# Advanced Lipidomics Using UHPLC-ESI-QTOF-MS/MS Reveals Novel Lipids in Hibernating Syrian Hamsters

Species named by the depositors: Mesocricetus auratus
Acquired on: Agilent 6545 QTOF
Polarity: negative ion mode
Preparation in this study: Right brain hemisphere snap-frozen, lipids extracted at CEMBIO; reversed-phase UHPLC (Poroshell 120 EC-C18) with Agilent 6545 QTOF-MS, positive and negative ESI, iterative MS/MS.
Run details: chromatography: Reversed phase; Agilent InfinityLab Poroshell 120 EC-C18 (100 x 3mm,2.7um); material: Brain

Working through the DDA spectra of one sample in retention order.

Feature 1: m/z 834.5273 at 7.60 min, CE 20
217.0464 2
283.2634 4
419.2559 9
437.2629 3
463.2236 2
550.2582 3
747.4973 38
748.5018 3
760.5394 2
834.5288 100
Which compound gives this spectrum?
Ion C46H77NO10P-, likely [M-H]- of C46H78NO10P; structure open. Likely class: Glycerophospholipids. Confidence 0.95.
Peak formulas, by exact mass: 834.5288 precursor; 747.4973 C43H72O8P-; 550.2582 C28H41NO8P-; 463.2236 C25H36O6P-; 419.2559 C21H40O6P-; 283.2634 C18H35O2-

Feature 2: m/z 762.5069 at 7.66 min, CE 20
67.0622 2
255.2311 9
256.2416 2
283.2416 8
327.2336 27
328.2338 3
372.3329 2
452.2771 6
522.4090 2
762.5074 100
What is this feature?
Ion C43H73NO8P-, likely [M-H]- of C43H74NO8P; structure open. Likely class: Glycerophospholipids. Confidence 0.95.
Peak formulas, by exact mass: 762.5074 precursor; 522.4090 C31H57NO3P-; 452.2771 C21H43NO7P-; 327.2336 C22H31O2-; 283.2416 C21H31-

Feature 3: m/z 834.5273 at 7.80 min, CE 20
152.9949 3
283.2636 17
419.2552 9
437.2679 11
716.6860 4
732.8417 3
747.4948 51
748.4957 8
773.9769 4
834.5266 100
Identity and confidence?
The ion is C46H77NO10P-. Likely class: Glycerophospholipids. Confidence 1.00.
Peak formulas, by exact mass: 834.5266 precursor; 747.4948 C43H72O8P-; 419.2552 C21H40O6P-; 283.2636 C18H35O2-; 152.9949 C3H6O5P-

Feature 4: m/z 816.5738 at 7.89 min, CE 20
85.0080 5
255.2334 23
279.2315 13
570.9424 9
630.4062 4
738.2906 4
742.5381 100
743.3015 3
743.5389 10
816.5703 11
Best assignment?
Fragments are those of a phosphatidylcholine. Mass fits PC 16:0_18:2, C42H80NO8P, as [M+CH3COO]-.
Peak formulas, by exact mass: 816.5703 precursor; 742.5381 C41H77NO8P-; 279.2315 C18H31O2-; 255.2334 C16H31O2-

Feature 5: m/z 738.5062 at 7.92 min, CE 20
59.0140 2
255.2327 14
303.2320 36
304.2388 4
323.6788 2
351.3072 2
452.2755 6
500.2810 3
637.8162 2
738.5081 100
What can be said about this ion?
Lipid: PE 16:0_20:4 (C41H74NO8P, [M-H]-).
Peak formulas, by exact mass: 738.5081 precursor; 452.2755 C21H43NO7P-; 304.2388 C20H32O2-•; 303.2320 C20H31O2-; 255.2327 C16H31O2-; 59.0140 C2H3O2-

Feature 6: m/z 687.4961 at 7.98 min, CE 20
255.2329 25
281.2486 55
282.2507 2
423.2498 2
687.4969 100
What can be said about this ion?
The ion is C38H72O8P-. Likely class: Glycerophospholipids. Confidence 1.00.
Peak formulas, by exact mass: 687.4969 precursor; 281.2486 C18H33O2-; 255.2329 C16H31O2-

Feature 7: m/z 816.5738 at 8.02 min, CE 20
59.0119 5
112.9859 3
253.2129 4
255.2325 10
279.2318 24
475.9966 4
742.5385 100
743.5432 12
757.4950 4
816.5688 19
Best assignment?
PC 16:0_18:2, C42H80NO8P, [M+CH3COO]-; phosphatidylcholine by its class-specific fragments.
Peak formulas, by exact mass: 816.5688 precursor; 742.5385 C41H77NO8P-; 279.2318 C18H31O2-; 255.2325 C16H31O2-

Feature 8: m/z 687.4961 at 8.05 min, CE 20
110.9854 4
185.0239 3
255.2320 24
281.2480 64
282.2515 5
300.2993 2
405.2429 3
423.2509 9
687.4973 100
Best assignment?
The ion is C38H72O8P-. Likely class: Glycerophospholipids. Confidence 1.00.
Peak formulas, by exact mass: 687.4973 precursor; 423.2509 C20H40O7P-; 281.2480 C18H33O2-; 255.2320 C16H31O2-; 110.9854 CH4O4P-

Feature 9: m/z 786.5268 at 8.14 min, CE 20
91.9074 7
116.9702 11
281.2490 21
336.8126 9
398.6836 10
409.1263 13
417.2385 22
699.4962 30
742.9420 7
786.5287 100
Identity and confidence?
Level 3: PS 18:1_18:1 | C42H78NO10P | [M-H]-.
Peak formulas, by exact mass: 786.5287 precursor; 699.4962 C39H72O8P-; 417.2385 C21H38O6P-; 409.1263 C16H26O10P-; 281.2490 C18H33O2-

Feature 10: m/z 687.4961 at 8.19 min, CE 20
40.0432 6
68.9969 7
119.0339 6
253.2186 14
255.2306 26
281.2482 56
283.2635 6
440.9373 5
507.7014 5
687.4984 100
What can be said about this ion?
Ion C38H72O8P-, likely [M-H]- of C38H73O8P; structure open. Likely class: Glycerophospholipids. Confidence 0.99.
Peak formulas, by exact mass: 687.4984 precursor; 283.2635 C18H35O2-; 281.2482 C18H33O2-; 119.0339 C4H7O4-
Possible structures for C38H73O8P [M-H]- (probability): CCCCCCC=CCCCCCCCCCC(=O)OC(COC(=O)CCCCCCCCCCCCCCC)COP(=O)(O)OC 0.29; CCCCCCC=CCCCCCCCC(=O)OC(COC(=O)CCCCCCCCCCCCCCCCC)COP(=O)(O)OC 0.17; CCCCCCCCC=CCCCCCCCC(=O)OC(COC(=O)CCCCCCCCCCCCCCC)COP(=O)(O)OC 0.13; other 0.41

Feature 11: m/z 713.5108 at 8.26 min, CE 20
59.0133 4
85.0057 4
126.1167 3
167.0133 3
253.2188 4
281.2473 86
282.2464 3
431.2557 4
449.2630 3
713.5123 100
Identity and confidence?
Ion C40H74O8P-, likely [M-H]- of C40H75O8P; structure open. Likely class: Glycerophospholipids. Confidence 0.93.
Peak formulas, by exact mass: 713.5123 precursor; 431.2557 C22H40O6P-; 281.2473 C18H33O2-; 85.0057 H6O3P-; 59.0133 C2H3O2-
Possible structures for C40H75O8P [M-H]- (probability): CCCCCCCCC=CCCCCCCCC(=O)OCC(COP(=O)(O)OC)OC(=O)CCCCCCCC=CCCCCCCCC 0.14; CCCCCCCC=CCCCCCCCC(=O)OC(COC(=O)CCCCCCCC=CCCCCCCCC)COP(=O)(O)OCC (in silico) 0.03; other 0.83

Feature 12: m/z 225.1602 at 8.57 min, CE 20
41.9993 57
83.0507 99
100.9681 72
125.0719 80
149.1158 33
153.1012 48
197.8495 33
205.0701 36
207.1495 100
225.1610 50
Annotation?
The ion is C12H21N2O2-. Confidence 0.93.
Peak formulas, by exact mass: 225.1610 precursor; 207.1495 C12H19N2O-; 125.0719 C6H9N2O-; 83.0507 C5H7O-; 41.9993 CNO-
Possible structures for C12H22N2O2 [M-H]- (probability): 1,8-diazacyclotetradeca-7,14-diene-7,14-diol, OC1=NCCCCCC(O)=NCCCCC1 0.12; other 0.88

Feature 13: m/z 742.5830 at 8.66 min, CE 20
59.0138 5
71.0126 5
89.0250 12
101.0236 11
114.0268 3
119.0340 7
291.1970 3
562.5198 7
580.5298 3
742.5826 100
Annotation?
The ion is C42H80NO9-. Likely class: Sphingolipids. Confidence 0.90.
Peak formulas, by exact mass: 742.5826 precursor; 580.5298 C36H70NO4-; 562.5198 C36H68NO3-; 291.1970 C18H27O3-; 119.0340 C4H7O4-; 101.0236 C4H5O3-; 89.0250 C3H5O3-; 59.0138 C2H3O2-

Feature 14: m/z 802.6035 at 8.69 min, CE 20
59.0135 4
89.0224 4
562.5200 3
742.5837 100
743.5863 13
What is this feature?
Ion C44H84NO11-, likely [M+CH3COO]- of C42H81NO9; structure open. Likely class: Sphingolipids. Confidence 0.97.
Peak formulas, by exact mass: 742.5837 C42H80NO9-; 59.0135 C2H3O2-

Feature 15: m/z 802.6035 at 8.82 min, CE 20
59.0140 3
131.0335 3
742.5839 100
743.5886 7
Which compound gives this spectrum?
Ion C44H84NO11-, likely [M+CH3COO]- of C42H81NO9; structure open. Likely class: Sphingolipids. Confidence 0.99.
Peak formulas, by exact mass: 742.5839 C42H80NO9-

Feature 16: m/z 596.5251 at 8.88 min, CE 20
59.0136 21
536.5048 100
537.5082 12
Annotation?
The ion is C36H70NO5-. Likely class: Sphingolipids. Confidence 1.00.
Peak formulas, by exact mass: 536.5048 C34H66NO3-; 59.0136 C2H3O2-

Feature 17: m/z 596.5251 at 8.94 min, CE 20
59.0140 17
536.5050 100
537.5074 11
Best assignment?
Ion C36H70NO5-, likely [M+CH3COO]- of C34H67NO3; structure open. Likely class: Sphingolipids. Confidence 0.98.
Peak formulas, by exact mass: 536.5050 C34H66NO3-; 59.0140 C2H3O2-

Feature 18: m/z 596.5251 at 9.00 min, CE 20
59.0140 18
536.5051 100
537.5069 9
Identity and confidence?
Ion C36H70NO5-, likely [M+CH3COO]- of C34H67NO3; structure open. Likely class: Sphingolipids. Confidence 0.98.
Peak formulas, by exact mass: 536.5051 C34H66NO3-; 59.0140 C2H3O2-

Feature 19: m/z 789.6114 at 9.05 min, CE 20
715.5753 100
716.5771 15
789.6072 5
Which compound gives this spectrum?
[M+CH3COO]- of SM 36:1;O2, C41H83N2O6P. Confidence 0.93.
Peak formulas, by exact mass: 789.6072 precursor; 715.5753 C40H80N2O6P-

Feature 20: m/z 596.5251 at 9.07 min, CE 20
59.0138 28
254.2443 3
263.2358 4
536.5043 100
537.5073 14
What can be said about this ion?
The ion is C36H70NO5-. Likely class: Sphingolipids. Confidence 1.00.
Peak formulas, by exact mass: 536.5043 C34H66NO3-; 59.0138 C2H3O2-
